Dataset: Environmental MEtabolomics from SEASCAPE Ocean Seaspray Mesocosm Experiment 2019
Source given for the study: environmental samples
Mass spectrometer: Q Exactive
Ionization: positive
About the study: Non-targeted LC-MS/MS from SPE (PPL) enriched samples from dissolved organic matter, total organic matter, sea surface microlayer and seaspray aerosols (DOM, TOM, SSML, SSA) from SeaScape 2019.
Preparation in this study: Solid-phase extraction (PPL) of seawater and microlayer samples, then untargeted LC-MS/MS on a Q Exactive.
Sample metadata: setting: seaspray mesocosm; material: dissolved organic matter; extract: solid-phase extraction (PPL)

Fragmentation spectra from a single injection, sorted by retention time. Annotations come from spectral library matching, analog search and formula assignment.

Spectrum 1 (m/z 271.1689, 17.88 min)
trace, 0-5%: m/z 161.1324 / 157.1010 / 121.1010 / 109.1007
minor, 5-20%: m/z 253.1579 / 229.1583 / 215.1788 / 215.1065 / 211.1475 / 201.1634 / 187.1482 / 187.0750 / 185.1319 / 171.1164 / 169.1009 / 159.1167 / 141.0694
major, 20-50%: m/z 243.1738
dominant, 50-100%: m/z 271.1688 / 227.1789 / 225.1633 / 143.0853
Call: Composition C18H23O2+; not identified further. Confidence 0.98.
Annotated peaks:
- 109.1007 C8H13+ (loss of C10H10O2)
- 121.1010 C9H13+ (loss of C9H10O2)
- 141.0694 C11H9+ (loss of C7H14O2)
- 143.0853 C11H11+ (loss of C7H12O2)
- 157.1010 C12H13+ (loss of C6H10O2)
- 159.1167 C12H15+ (loss of C6H8O2)
- 161.1324 C12H17+ (loss of C6H6O2)
- 169.1009 C13H13+ (loss of C5H10O2)
- 171.1164 C13H15+ (loss of C5H8O2)
- 185.1319 C14H17+ (loss of C4H6O2)
- 187.0750 C12H11O2+ (loss of C6H12)
- 187.1482 C14H19+ (loss of C4H4O2)
- 201.1634 C15H21+ (loss of C3H2O2)
- 211.1475 C16H19+ (loss of C2H4O2)
- 215.1065 C14H15O2+ (loss of C4H8)
- 215.1788 C16H23+ (loss of C2O2)
- 225.1633 C17H21+ (loss of CH2O2)
- 227.1789 C17H23+ (loss of CO2)
- 229.1583 C16H21O+ (loss of C2H2O)
- 243.1738 C17H23O+ (loss of CO)
- 253.1579 C18H21O+ (loss of H2O)
- 271.1688 C18H23O2+ precursor

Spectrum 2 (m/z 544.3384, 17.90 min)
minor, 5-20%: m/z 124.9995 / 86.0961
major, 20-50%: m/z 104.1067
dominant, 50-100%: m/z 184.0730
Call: lysophosphatidylcholine; LPC 20:4; C28H50NO7P; [M+H]+. The chain is known only by its carbons and double bonds.
Annotated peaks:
- 86.0961 C5H12N+
- 104.1067 C5H14NO+
- 124.9995 C2H6O4P+
- 184.0730 C5H15NO4P+

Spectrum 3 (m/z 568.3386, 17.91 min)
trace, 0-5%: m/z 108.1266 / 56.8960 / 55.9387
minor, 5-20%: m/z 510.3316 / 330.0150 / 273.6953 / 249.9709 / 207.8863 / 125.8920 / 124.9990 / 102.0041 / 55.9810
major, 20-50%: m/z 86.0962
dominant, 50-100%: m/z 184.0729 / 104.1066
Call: Fragments are those of a lysophosphatidylcholine. Mass fits LPC 22:6, C30H50NO7P, as [M+H]+. The chain is known only by its carbons and double bonds.
Annotated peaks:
- 86.0962 C5H12N+
- 104.1066 C5H14NO+
- 124.9990 C2H6O4P+
- 184.0729 C5H15NO4P+

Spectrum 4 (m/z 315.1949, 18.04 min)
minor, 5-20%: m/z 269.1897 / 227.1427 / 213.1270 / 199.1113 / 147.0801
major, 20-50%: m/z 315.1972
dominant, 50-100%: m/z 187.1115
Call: Level 2: 1,4a-dimethyl-9-oxo-7-propan-2-yl-3,4,10,10a-tetrahydro-2H-phenanthrene-1-carboxylic acid | C20H26O3 | [M+H]+ | CC(C)c1ccc2c(c1)C(=O)CC1C(C)(C(=O)O)CCCC21C. Belongs to Lipids and lipid-like molecules / Prenol lipids.
Annotated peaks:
- 147.0801 C10H11O+ (loss of C10H16O2)
- 187.1115 C13H15O+ (loss of C7H12O2)
- 199.1113 C14H15O+ (loss of C6H12O2)
- 213.1270 C15H17O+ (loss of C5H10O2)
- 227.1427 C16H19O+ (loss of C4H8O2)
- 269.1897 C19H25O+ (loss of CH2O2)
- 315.1972 C20H27O3+ precursor

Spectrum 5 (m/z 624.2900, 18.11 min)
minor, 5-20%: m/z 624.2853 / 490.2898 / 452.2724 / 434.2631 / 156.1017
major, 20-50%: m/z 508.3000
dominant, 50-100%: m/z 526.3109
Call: Unassigned.

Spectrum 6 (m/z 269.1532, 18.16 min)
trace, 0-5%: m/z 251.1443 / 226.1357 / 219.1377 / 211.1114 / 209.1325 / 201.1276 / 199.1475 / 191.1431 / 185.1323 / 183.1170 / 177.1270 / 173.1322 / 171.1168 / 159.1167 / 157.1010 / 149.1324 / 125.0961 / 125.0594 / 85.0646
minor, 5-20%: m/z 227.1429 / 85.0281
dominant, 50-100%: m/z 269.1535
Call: Composition C18H21O2+; not identified further. Confidence 0.99.
Annotated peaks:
- 85.0281 C4H5O2+ (loss of C14H16)
- 85.0646 C5H9O+ (loss of C13H12O)
- 125.0594 C7H9O2+ (loss of C11H12)
- 125.0961 C8H13O+ (loss of C10H8O)
- 149.1324 C11H17+ (loss of C7H4O2)
- 157.1010 C12H13+ (loss of C6H8O2)
- 159.1167 C12H15+ (loss of C6H6O2)
- 171.1168 C13H15+ (loss of C5H6O2)
- 173.1322 C13H17+ (loss of C5H4O2)
- 177.1270 C12H17O+ (loss of C6H4O)
- 183.1170 C14H15+ (loss of C4H6O2)
- 185.1323 C14H17+ (loss of C4H4O2)
- 199.1475 C15H19+ (loss of C3H2O2)
- 201.1276 C14H17O+ (loss of C4H4O)
- 209.1325 C16H17+ (loss of C2H4O2)
- 211.1114 C15H15O+ (loss of C3H6O)
- 219.1377 C14H19O2+ (loss of C4H2)
- 226.1357 C16H18O+•
- 227.1429 C16H19O+ (loss of C2H2O)
- 269.1535 C18H21O2+ precursor

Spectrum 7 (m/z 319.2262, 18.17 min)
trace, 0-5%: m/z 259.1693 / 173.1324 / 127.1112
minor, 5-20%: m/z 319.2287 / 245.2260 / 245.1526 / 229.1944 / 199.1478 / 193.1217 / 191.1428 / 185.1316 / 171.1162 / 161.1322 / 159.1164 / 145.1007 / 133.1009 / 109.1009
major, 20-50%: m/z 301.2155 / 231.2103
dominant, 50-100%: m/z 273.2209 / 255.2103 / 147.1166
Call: Likely formula C20H30O3 ([M+H]+, ion C20H31O3+). Confidence 0.74.
Annotated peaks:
- 109.1009 C8H13+
- 127.1112 C8H15O+ (loss of C12H16O2)
- 133.1009 C10H13+ (loss of C10H18O3)
- 145.1007 C11H13+ (loss of C9H18O3)
- 147.1166 C11H15+ (loss of C9H16O3)
- 159.1164 C12H15+ (loss of C8H16O3)
- 161.1322 C12H17+ (loss of C8H14O3)
- 171.1162 C13H15+ (loss of C7H16O3)
- 173.1324 C13H17+ (loss of C7H14O3)
- 185.1316 C14H17+ (loss of C6H14O3)
- 191.1428 C13H19O+ (loss of C7H12O2)
- 193.1217 C12H17O2+ (loss of C8H14O)
- 199.1478 C15H19+ (loss of C5H12O3)
- 229.1944 C17H25+ (loss of C3H6O3)
- 231.2103 C17H27+ (loss of C3H4O3)
- 245.1526 C16H21O2+ (loss of C4H10O)
- 245.2260 C18H29+ (loss of C2H2O3)
- 255.2103 C19H27+ (loss of CH2O2 + H2O)
- 259.1693 C17H23O2+ (loss of C3H8O)
- 273.2209 C19H29O+ (loss of CH2O2)
- 301.2155 C20H29O2+ (loss of H2O)
- 319.2287 C20H31O3+ precursor
Chance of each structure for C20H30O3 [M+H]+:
- Isosteviol, CC12CCC3C(CCC4C(C)(C(=O)O)CCCC34C)(CC1=O)C2 0.19
- CC12CCC3C(CCC4C(C)(C(=O)O)CCCC43C)(C1)C(=O)C2 0.08
- Steviol, C=C1CC23CCC4C(C)(C(=O)O)CCCC4(C)C2CCC1(O)C3 0.05
- something else 0.68

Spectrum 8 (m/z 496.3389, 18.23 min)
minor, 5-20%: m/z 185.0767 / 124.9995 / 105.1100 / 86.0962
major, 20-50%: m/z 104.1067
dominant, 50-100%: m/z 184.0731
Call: [M+H]+ of LPC 16:0, C24H50NO7P (rule-based lipid annotation).
Annotated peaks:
- 86.0962 C5H12N+
- 104.1067 C5H14NO+
- 124.9995 C2H6O4P+
- 184.0731 C5H15NO4P+

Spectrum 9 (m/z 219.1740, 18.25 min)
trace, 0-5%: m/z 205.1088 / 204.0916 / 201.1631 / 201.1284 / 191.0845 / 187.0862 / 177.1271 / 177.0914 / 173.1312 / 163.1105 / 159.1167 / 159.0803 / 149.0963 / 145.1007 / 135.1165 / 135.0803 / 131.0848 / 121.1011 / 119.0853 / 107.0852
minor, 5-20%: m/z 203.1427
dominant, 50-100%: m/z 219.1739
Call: Composition C15H23O+; not identified further. Confidence 0.99.
Annotated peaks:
- 107.0852 C8H11+ (loss of C7H12O)
- 119.0853 C9H11+ (loss of C6H12O)
- 121.1011 C9H13+ (loss of C6H10O)
- 131.0848 C10H11+ (loss of C5H12O)
- 135.0803 C9H11O+ (loss of C6H12)
- 135.1165 C10H15+ (loss of C5H8O)
- 145.1007 C11H13+ (loss of C4H10O)
- 149.0963 C10H13O+ (loss of C5H10)
- 159.1167 C12H15+ (loss of C3H8O)
- 163.1105 C11H15O+ (loss of C4H8)
- 173.1312 C13H17+ (loss of C2H6O)
- 177.1271 C12H17O+ (loss of C3H6)
- 201.1631 C15H21+ (loss of H2O)
- 203.1427 C14H19O+ (loss of CH4)
- 219.1739 C15H23O+ precursor

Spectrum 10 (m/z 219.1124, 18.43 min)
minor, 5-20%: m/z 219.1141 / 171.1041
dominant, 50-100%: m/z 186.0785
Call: Composition C12H15N2O2+; not identified further. Confidence 0.97.
Annotated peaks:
- 186.0785 C11H10N2O+•
- 219.1141 C12H15N2O2+ precursor
Chance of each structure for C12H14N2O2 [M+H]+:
- 2,2,4-trimethyl-8-nitro-1H-quinoline, CC1=CC(C)(C)Nc2c1cccc2[N+](=O)[O-] 0.14
- something else 0.86

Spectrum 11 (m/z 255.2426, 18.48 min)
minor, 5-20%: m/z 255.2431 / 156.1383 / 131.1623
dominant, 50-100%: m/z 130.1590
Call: Likely formula C15H30N2O ([M+H]+, ion C15H31N2O+). Likely class: Organic carbonic acids and derivatives. Confidence 0.99.
Annotated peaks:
- 130.1590 C8H20N+ (loss of C7H11NO)
- 156.1383 C9H18NO+ (loss of C6H13N)
- 255.2431 C15H31N2O+ precursor
Chance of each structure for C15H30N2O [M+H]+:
- 1,1-dibutyl-3-cyclohexylurea, CCCCN(CCCC)C(=O)NC1CCCCC1 0.32
- 3-cyclohexyl-1,1-bis(2-methylpropyl)urea, CC(C)CN(CC(C)C)C(=O)NC1CCCCC1 0.17
- something else 0.51

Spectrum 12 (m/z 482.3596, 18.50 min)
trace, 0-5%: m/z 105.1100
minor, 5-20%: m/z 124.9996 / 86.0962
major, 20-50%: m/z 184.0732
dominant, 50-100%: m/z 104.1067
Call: Lipid LPC O-16:0 (C24H52NO6P, [M+H]+), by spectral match. (ether lysophosphatidylcholine).
Annotated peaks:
- 86.0962 C5H12N+
- 104.1067 C5H14NO+
- 124.9996 C2H6O4P+
- 184.0732 C5H15NO4P+

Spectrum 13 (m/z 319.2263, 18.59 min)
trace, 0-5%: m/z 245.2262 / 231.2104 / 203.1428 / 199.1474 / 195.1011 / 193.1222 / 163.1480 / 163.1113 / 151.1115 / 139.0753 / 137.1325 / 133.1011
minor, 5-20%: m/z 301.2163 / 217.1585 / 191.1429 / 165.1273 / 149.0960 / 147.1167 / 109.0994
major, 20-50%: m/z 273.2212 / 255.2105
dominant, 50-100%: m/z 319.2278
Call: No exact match. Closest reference: 7-hydroxy-1,4a-dimethyl-9-oxo-7-propan-2-yl-2,3,4,4b,5,6,10,10a-octahydrophenanthrene-1-carboxylic acid, CC(C)C1(O)C=C2C(=O)CC3C(C)(C(=O)O)CCCC3(C)C2CC1 ([M+H-H2O]+ 317.2111), shifted by +2.0157 (+H2). 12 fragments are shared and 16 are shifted. Ion formula C20H31O3+. Probably two more hydrogens (a reduced form); the site is not known. The link is tentative.
Annotated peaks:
- 133.1011 C10H13+ (loss of C10H18O3)
- 137.1325 C10H17+ (loss of C10H14O3)
- 139.0753 C8H11O2+ (loss of C12H20O)
- 147.1167 C11H15+ (loss of C9H16O3)
- 149.0960 C10H13O+ (loss of C10H18O2)
- 151.1115 C10H15O+ (loss of C10H16O2)
- 163.1113 C11H15O+ (loss of C9H16O2)
- 163.1480 C12H19+ (loss of C8H12O3)
- 165.1273 C11H17O+ (loss of C9H14O2)
- 191.1429 C13H19O+ (loss of C7H12O2)
- 199.1474 C15H19+ (loss of C5H12O3)
- 203.1428 C14H19O+ (loss of C6H12O2)
- 217.1585 C15H21O+ (loss of C5H10O2)
- 231.2104 C17H27+ (loss of C3H4O3)
- 245.2262 C18H29+ (loss of C2H2O3)
- 255.2105 C19H27+ (loss of CH2O2 + H2O)
- 273.2212 C19H29O+ (loss of CH2O2)
- 301.2163 C20H29O2+ (loss of H2O)
- 319.2278 C20H31O3+ precursor

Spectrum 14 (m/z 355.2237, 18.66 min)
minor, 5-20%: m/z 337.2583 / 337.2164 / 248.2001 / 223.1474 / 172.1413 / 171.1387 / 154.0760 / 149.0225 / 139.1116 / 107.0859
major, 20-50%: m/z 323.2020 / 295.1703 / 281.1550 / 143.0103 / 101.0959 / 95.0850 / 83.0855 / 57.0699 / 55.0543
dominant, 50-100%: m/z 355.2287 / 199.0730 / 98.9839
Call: Likely formula C16H35O6P ([M+H]+, ion C16H36O6P+). Likely class: Organic phosphoric acids and derivatives. Confidence 0.91.
Annotated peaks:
- 55.0543 C4H7+
- 57.0699 C4H9+
- 83.0855 C6H11+
- 95.0850 C7H11+
- 98.9839 H4O4P+
- 101.0959 C6H13O+
- 107.0859 C8H11+
- 139.1116 C9H15O+
- 143.0103 C2H8O5P+
- 199.0730 C6H16O5P+ (loss of C10H20O)
Chance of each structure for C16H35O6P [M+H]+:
- CCCCOCCOP(=O)(OCCCC)OCCOCCCC (in silico) 0.18
- something else 0.82

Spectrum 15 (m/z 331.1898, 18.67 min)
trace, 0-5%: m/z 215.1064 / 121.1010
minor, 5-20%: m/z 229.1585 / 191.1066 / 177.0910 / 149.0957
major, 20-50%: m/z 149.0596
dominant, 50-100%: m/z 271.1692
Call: Likely formula C20H26O4 ([M+H]+, ion C20H27O4+). Confidence 0.84.
Annotated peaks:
- 121.1010 C9H13+
- 149.0596 C9H9O2+ (loss of C11H18O2)
- 149.0957 C10H13O+ (loss of C10H14O3)
- 177.0910 C11H13O2+ (loss of C9H14O2)
- 191.1066 C12H15O2+ (loss of C8H12O2)
- 215.1064 C14H15O2+ (loss of C6H12O2)
- 229.1585 C16H21O+ (loss of C4H6O3)
- 271.1692 C18H23O2+ (loss of C2H4O2)

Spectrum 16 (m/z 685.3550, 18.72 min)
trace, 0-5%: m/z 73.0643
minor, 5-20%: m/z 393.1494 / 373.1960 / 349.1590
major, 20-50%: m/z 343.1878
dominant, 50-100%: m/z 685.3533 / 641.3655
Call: Likely formula C36H54O11 ([M+Na]+, ion C36H54NaO11+). Confidence 0.93.
Annotated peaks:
- 73.0643 C4H9O+
- 343.1878 C19H28NaO4+
- 349.1590 C26H21O+
- 641.3655 C35H54NaO9+ (loss of CO2)
- 685.3533 C36H54NaO11+ precursor

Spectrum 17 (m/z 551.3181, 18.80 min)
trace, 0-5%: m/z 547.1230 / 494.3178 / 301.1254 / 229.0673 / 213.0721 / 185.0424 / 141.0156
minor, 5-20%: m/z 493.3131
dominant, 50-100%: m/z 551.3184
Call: Likely formula C28H48O9 ([M+Na]+, ion C28H48NaO9+). Confidence 0.95.
Annotated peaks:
- 141.0156 C4H6NaO4+
- 185.0424 C6H10NaO5+
- 213.0721 C8H14NaO5+
- 229.0673 C8H14NaO6+
- 301.1254 C12H22NaO7+
- 493.3131 C26H46NaO7+ (loss of C2H2O2)
- 551.3184 C28H48NaO9+ precursor
Chance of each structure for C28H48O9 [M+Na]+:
- CCCCCCCCc1ccc(OCCOCCOCCOCCOCCOCCOCC(=O)O)cc1 0.26
- CC(C)(C)CC(C)(C)c1ccc(OCCOCCOCCOCCOCCOCCOCC(=O)O)cc1 (in silico) 0.14
- something else 0.60

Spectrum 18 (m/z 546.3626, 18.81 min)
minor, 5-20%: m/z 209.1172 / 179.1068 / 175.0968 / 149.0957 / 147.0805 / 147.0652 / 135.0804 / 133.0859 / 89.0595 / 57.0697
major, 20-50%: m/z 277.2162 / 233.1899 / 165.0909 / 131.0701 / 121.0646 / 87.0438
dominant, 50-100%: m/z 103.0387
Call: Likely formula C28H48O9 ([M+NH4]+, ion C28H52NO9+). Likely class: Benzene and substituted derivatives. Confidence 0.98.
Annotated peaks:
- 57.0697 C4H9+
- 87.0438 C4H7O2+
- 89.0595 C4H9O2+
- 103.0387 C4H7O3+
- 121.0646 C8H9O+
- 131.0701 C6H11O3+
- 133.0859 C6H13O3+
- 135.0804 C9H11O+
- 147.0652 C6H11O4+
- 147.0805 C10H11O+
- 149.0957 C10H13O+
- 165.0909 C10H13O2+
- 175.0968 C8H15O4+
- 179.1068 C11H15O2+
- 209.1172 C12H17O3+
- 233.1899 C16H25O+
- 277.2162 C18H29O2+
Chance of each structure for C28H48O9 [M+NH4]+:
- CC(C)(C)CC(C)(C)c1ccc(OCCOCCOCCOCCOCCOCCOCC(=O)O)cc1 (in silico) 0.22
- CCCCCCCCc1ccc(OCCOCCOCCOCCOCCOCCOCC(=O)O)cc1 0.06
- something else 0.72

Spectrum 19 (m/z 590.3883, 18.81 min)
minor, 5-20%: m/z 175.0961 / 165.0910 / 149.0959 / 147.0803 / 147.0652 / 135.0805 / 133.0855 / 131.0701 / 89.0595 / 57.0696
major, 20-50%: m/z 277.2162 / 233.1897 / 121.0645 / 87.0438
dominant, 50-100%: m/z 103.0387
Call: Likely formula C30H52O10 ([M+NH4]+, ion C30H56NO10+). Likely class: Benzene and substituted derivatives. Confidence 0.98.
Annotated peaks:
- 57.0696 C4H9+
- 87.0438 C4H7O2+
- 89.0595 C4H9O2+
- 103.0387 C4H7O3+
- 121.0645 C8H9O+
- 131.0701 C6H11O3+
- 133.0855 C6H13O3+
- 135.0805 C9H11O+
- 147.0652 C6H11O4+
- 147.0803 C10H11O+
- 149.0959 C10H13O+
- 165.0910 C10H13O2+
- 175.0961 C8H15O4+
- 233.1897 C16H25O+
- 277.2162 C18H29O2+
Chance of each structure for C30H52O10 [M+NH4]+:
- CC(C)(C)CC(C)(C)c1ccc(OCCOCCOCCOCCOCCOCCOCCOCC(=O)O)cc1 (in silico) 0.18
- CCCCCCCCc1ccc(OCCOCCOCCOCCOCCOCCOCCOCC(=O)O)cc1 0.07
- something else 0.75

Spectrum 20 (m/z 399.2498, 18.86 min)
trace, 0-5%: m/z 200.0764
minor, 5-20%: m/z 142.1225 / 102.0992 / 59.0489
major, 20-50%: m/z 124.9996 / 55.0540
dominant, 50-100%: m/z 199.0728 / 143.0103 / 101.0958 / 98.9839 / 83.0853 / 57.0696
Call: Neutral formula C18H39O7P ([M+H]+); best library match Tri(butoxyethyl)phosphate, SMILES CCCCOCCOP(=O)(OCCOCCCC)OCCOCCCC. Class: Organic acids and derivatives / Organic phosphoric acids and derivatives.
Annotated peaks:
- 55.0540 C4H7+
- 57.0696 C4H9+
- 59.0489 C3H7O+
- 83.0853 C6H11+
- 98.9839 H4O4P+
- 101.0958 C6H13O+
- 124.9996 C2H6O4P+
- 143.0103 C2H8O5P+
- 199.0728 C6H16O5P+

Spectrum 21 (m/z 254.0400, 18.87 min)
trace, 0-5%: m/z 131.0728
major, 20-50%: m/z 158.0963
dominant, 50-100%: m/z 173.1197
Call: No confident match or formula.

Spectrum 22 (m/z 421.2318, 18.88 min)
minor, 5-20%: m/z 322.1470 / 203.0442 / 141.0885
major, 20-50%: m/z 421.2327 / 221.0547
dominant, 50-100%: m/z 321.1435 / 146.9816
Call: Likely formula C18H39O7P ([M+Na]+, ion C18H39NaO7P+). Likely class: Organic phosphoric acids and derivatives. Confidence 1.00.
Annotated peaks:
- 141.0885 C6H14NaO2+
- 146.9816 C2H5NaO4P+
- 203.0442 C6H13NaO4P+
- 221.0547 C6H15NaO5P+
- 321.1435 C12H27NaO6P+ (loss of C6H12O)
- 421.2327 C18H39NaO7P+ precursor
Chance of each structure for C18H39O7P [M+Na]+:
- Tri(butoxyethyl)phosphate, CCCCOCCOP(=O)(OCCOCCCC)OCCOCCCC 0.17
- something else 0.83

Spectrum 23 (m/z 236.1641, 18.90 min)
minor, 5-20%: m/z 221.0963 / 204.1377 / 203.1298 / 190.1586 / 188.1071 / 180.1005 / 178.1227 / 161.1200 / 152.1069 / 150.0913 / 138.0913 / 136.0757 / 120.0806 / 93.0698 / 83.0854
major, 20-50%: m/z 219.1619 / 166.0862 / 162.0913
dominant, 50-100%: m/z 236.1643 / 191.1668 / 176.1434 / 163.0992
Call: Likely formula C14H21NO2 ([M+H]+, ion C14H22NO2+). Confidence 0.94.
Annotated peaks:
- 83.0854 C6H11+ (loss of C8H11NO2)
- 93.0698 C7H9+ (loss of C7H13NO2)
- 120.0806 C8H10N+ (loss of C6H12O2)
- 136.0757 C8H10NO+ (loss of C6H12O)
- 138.0913 C8H12NO+ (loss of C6H10O)
- 150.0913 C9H12NO+ (loss of C5H10O)
- 152.1069 C9H14NO+ (loss of C5H8O)
- 161.1200 C11H15N+•
- 162.0913 C10H12NO+ (loss of C4H10O)
- 163.0992 C10H13NO+•
- 166.0862 C9H12NO2+ (loss of C5H10)
- 176.1434 C12H18N+ (loss of C2H4O2)
- 178.1227 C11H16NO+ (loss of C3H6O)
- 188.1071 C12H14NO+ (loss of C2H8O)
- 190.1586 C13H20N+ (loss of CH2O2)
- 191.1668 C13H21N+•
- 203.1298 C13H17NO+•
- 204.1377 C13H18NO+ (loss of CH4O)
- 219.1619 C14H21NO+•
- 236.1643 C14H22NO2+ precursor

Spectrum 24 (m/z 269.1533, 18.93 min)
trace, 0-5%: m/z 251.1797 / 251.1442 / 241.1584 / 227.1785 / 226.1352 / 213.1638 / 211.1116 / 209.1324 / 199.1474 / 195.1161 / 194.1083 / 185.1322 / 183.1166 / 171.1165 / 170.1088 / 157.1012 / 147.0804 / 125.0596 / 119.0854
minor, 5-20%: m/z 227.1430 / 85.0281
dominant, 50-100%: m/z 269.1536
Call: Composition C18H21O2+; not identified further. Confidence 0.99.
Annotated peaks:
- 85.0281 C4H5O2+ (loss of C14H16)
- 119.0854 C9H11+ (loss of C9H10O2)
- 125.0596 C7H9O2+ (loss of C11H12)
- 147.0804 C10H11O+ (loss of C8H10O)
- 157.1012 C12H13+ (loss of C6H8O2)
- 171.1165 C13H15+ (loss of C5H6O2)
- 183.1166 C14H15+ (loss of C4H6O2)
- 185.1322 C14H17+ (loss of C4H4O2)
- 195.1161 C15H15+ (loss of C3H6O2)
- 199.1474 C15H19+ (loss of C3H2O2)
- 209.1324 C16H17+ (loss of C2H4O2)
- 211.1116 C15H15O+ (loss of C3H6O)
- 213.1638 C16H21+ (loss of C2O2)
- 226.1352 C16H18O+•
- 227.1430 C16H19O+ (loss of C2H2O)
- 241.1584 C17H21O+ (loss of CO)
- 269.1536 C18H21O2+ precursor

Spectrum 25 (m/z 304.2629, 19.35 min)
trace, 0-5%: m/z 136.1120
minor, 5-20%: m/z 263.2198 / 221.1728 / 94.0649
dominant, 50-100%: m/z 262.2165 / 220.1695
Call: Likely formula C20H33NO ([M+H]+, ion C20H34NO+). Likely class: Benzene and substituted derivatives. Confidence 0.99.
Annotated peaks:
- 94.0649 C6H8N+
- 136.1120 C9H14N+ (loss of C11H20O)
- 220.1695 C14H22NO+ (loss of C6H12)
- 262.2165 C17H28NO+ (loss of C3H6)
Chance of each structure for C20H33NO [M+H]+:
- CCCCCCCC(=O)Nc1c(C(C)C)cccc1C(C)C (in silico) 0.16
- something else 0.84
